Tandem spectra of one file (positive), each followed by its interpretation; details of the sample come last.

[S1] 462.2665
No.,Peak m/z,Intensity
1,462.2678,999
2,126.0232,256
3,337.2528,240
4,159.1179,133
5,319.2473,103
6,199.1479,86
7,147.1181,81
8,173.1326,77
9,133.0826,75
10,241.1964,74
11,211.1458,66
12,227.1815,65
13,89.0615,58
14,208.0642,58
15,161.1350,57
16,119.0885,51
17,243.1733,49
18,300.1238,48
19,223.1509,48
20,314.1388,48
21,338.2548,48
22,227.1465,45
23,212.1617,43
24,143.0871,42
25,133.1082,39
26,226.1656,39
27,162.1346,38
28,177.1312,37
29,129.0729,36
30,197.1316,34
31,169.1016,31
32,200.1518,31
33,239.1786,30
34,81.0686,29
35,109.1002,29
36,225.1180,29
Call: Composition C26H40NO4S+; not identified further. Estimated probability 0.96. Observed at 5.0 min.

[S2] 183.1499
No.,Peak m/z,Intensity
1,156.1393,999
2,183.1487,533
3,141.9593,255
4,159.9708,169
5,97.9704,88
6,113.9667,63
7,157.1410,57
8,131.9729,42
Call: Ion C10H19N2O+, likely [M+H]+ of C10H18N2O; structure open. Estimated probability 0.91. Observed at 4.8 min.

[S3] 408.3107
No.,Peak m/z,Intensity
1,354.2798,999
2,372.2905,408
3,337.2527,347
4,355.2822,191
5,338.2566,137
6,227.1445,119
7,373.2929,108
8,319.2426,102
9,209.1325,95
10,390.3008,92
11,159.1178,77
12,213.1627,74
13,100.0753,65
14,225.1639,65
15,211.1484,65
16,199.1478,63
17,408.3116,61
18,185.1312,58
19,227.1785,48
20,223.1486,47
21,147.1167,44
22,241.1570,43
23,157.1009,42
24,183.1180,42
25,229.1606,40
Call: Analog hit: a known compound | CC(CCC(=O)OCCN)C1CCC2C3C(O)CC4CC(O)CCC4(C)C3CC(O)C12C | [M+H]+ | delta -44.0262 | -C2H4O. (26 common, 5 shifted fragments) Ion C24H42NO4+, neutral C24H41NO4. The link is tentative. Observed at 6.2 min.

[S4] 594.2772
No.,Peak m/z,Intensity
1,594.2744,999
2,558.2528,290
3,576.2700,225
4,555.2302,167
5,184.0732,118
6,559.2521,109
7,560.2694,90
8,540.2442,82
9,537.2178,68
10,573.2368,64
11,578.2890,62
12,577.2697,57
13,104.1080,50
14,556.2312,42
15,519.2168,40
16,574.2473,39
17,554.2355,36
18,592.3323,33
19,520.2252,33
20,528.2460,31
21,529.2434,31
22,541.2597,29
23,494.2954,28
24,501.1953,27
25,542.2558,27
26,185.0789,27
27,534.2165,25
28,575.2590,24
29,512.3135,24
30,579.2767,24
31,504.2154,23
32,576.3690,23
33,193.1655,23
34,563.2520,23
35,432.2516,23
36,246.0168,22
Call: The ion is best explained as C30H38FN7O3P+. Observed at 6.1 min.

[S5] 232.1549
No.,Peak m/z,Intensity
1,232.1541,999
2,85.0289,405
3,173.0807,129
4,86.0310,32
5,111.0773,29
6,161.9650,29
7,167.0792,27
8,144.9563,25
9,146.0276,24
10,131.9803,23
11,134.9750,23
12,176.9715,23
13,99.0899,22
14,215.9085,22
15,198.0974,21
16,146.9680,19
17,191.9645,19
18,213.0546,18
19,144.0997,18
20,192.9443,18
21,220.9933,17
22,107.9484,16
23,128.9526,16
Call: Composition C11H22NO4+; not identified further. Estimated probability 0.99. Observed at 3.0 min.

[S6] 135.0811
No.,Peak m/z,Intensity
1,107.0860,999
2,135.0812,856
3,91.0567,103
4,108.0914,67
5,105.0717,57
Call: Composition C9H11O+; not identified further. May be an in-source fragment. Estimated probability 0.90. Observed at 4.5 min.

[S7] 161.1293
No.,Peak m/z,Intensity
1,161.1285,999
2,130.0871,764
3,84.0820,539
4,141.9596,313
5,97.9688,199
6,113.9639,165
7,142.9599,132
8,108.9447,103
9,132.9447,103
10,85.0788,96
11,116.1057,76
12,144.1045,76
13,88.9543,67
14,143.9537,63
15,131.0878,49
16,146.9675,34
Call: Composition C7H17N2O2+; not identified further. Estimated probability 0.92. Observed at 0.7 min.

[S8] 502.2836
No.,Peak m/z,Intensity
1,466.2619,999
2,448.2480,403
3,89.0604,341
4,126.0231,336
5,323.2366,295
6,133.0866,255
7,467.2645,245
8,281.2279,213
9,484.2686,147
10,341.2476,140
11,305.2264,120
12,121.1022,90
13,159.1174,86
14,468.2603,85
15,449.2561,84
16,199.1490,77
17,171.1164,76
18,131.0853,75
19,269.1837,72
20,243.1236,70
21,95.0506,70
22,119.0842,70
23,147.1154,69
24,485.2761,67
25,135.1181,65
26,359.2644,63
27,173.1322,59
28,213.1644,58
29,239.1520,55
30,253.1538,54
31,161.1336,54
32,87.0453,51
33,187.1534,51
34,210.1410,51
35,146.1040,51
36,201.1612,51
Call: Ion C25H44NO7S+, likely [M+H]+ of C25H43NO7S; structure open. Estimated probability 0.94. Observed at 4.7 min.
Ranked candidates for C25H43NO7S [M+H]+: CC(CC(=O)NCCS(=O)(=O)O)C1CCC2C3C(O)C(O)C4CC(O)CCC4(C)C3CCC12C (in silico) 0.14 | CC(CC(=O)NCCS(=O)(=O)O)C1CCC2C3C(O)CC4CC(O)CCC4(C)C3CC(O)C12C 0.06 | other 0.80

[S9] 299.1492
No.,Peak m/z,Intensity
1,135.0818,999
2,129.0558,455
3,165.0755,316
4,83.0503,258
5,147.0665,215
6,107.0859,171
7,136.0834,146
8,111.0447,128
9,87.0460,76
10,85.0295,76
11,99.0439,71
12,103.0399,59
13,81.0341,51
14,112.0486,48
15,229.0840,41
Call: Ion C15H23O6+, likely [M+H]+ of C15H22O6; structure open. Estimated probability 0.94. Observed at 4.5 min.
Ranked candidates for C15H22O6 [M+H]+: Cc1ccc(C2OCC(O)C(C(O)C(O)CO)O2)cc1C 0.17 | Cc1ccc(C2OC(CO)C(O)C(C(O)CO)O2)cc1C 0.08 | Cc1ccc(C2OCC(O)C(C(O)C(O)CO)O2)c(C)c1 0.06 | other 0.69

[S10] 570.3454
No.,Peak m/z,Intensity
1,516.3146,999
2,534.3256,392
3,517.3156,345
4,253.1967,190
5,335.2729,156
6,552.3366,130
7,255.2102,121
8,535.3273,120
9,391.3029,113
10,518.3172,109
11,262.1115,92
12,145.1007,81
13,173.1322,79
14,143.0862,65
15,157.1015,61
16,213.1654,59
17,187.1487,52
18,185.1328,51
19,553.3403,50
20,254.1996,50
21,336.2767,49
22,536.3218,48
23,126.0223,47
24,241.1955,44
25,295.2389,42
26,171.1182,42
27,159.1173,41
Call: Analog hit: a known compound | CC(CCC(O)C(C)C(=O)NCCS(=O)(=O)O)C1CCC2C3C(O)CC4CC(O)CCC4(C)C3CC(O)C12C | [M+H-H2O]+ | delta +14.0157 | +CH2. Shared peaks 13, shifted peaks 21. That gives C30H52NO7S+. The scaffold is a hypothesis. Observed at 6.6 min.

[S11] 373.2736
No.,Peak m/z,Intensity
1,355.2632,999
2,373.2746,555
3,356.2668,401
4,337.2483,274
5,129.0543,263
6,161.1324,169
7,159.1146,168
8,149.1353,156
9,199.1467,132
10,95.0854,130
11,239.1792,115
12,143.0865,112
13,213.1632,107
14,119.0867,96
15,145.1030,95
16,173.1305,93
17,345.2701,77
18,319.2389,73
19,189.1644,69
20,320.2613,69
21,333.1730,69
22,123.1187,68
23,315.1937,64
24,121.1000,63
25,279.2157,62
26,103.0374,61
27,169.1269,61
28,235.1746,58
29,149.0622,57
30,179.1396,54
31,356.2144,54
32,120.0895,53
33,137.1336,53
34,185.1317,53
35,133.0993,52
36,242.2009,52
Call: Composition C24H37O3+; not identified further. Estimated probability 0.99. Observed at 6.4 min.

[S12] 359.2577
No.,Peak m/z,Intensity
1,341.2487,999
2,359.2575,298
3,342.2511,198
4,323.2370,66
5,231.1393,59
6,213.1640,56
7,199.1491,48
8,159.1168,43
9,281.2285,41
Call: Composition C23H35O3+; not identified further. Likely class: Steroids and steroid derivatives. Estimated probability 1.00. Observed at 6.3 min.

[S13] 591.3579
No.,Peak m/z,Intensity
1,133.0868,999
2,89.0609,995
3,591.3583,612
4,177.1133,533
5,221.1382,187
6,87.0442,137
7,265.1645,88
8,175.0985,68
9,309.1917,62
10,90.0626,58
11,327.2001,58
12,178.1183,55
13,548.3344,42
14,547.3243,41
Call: Formula C26H54O14, ion [M+H]+. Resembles HO-PEG13-OH (OCCOCCOCCOCCOCCOCCOCCOCCOCCOCCOCCOCCOCCO) but not peak for peak; possibly an isomer. Observed at 4.4 min.

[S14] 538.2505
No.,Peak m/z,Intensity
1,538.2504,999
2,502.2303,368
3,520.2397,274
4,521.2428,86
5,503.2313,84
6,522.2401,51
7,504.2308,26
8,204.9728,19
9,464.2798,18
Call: Level 4: C27H33FN7O2P | [M+H]+. Observed at 6.3 min.

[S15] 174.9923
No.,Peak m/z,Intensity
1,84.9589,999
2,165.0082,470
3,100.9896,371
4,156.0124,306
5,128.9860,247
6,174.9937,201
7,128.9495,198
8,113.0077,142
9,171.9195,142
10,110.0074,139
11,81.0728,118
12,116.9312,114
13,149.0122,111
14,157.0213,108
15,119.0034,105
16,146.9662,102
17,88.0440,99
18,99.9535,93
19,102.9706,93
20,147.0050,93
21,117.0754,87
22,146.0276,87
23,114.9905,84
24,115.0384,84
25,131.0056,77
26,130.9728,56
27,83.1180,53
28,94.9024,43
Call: No annotation. Observed at 1.9 min.

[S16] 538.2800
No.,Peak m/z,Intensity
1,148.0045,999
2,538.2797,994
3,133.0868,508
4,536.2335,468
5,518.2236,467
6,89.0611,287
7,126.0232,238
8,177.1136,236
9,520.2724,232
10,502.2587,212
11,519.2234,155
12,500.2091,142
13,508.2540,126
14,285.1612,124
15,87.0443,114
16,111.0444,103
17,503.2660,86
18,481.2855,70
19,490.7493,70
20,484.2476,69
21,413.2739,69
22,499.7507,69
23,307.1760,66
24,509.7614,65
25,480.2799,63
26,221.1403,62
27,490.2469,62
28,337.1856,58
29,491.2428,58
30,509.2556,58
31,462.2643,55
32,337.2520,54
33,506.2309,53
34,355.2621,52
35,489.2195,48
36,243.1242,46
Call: Ion C26H45NNaO7S+, likely [M+Na]+ of C26H45NO7S; structure open. Estimated probability 0.94. Observed at 5.1 min.
Ranked candidates for C26H45NO7S [M+Na]+: taurohyocholic acid, CC(CCC(=O)NCCS(=O)(=O)O)C1CCC2C3C(O)C(O)C4CC(O)CCC4(C)C3CCC12C 0.07 | CC(CCC(=O)NCCS(=O)(=O)O)C1CCC2C3(O)CCC4CC(O)CCC4(C)C3CC(O)C12C 0.04 | other 0.89

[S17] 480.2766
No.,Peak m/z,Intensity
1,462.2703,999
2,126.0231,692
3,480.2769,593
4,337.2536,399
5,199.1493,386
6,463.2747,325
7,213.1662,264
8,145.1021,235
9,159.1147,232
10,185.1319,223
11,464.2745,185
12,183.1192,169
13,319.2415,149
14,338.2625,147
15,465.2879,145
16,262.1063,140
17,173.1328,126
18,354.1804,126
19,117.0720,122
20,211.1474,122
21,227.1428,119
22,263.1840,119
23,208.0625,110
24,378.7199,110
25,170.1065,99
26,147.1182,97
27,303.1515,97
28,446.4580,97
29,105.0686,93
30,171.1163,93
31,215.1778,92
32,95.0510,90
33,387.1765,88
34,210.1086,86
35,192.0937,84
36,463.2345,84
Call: Composition C26H42NO5S+; not identified further. Estimated probability 0.99. Observed at 6.6 min.

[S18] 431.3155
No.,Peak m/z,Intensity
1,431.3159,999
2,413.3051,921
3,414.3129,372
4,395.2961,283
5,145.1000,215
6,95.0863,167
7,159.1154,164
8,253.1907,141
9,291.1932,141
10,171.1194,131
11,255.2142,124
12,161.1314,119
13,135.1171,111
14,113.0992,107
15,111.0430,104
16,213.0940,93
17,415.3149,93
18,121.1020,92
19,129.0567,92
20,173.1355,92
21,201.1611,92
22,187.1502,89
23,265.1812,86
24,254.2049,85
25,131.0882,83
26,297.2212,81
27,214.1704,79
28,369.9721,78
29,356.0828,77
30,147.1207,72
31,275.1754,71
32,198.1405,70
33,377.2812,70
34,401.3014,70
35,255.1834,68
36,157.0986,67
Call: Composition C27H43O4+; not identified further. Estimated probability 1.00. Observed at 6.5 min.

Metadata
Source: Mus musculus
MS platform: maXis 4G
Preparation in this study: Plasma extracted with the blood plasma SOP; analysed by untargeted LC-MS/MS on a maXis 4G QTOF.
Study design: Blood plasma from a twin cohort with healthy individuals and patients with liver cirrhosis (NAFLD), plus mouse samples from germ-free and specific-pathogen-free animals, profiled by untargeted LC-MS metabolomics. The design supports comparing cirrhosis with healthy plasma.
Group: germ-free mouse
Title: Nobel twin study blood plasma
Accession: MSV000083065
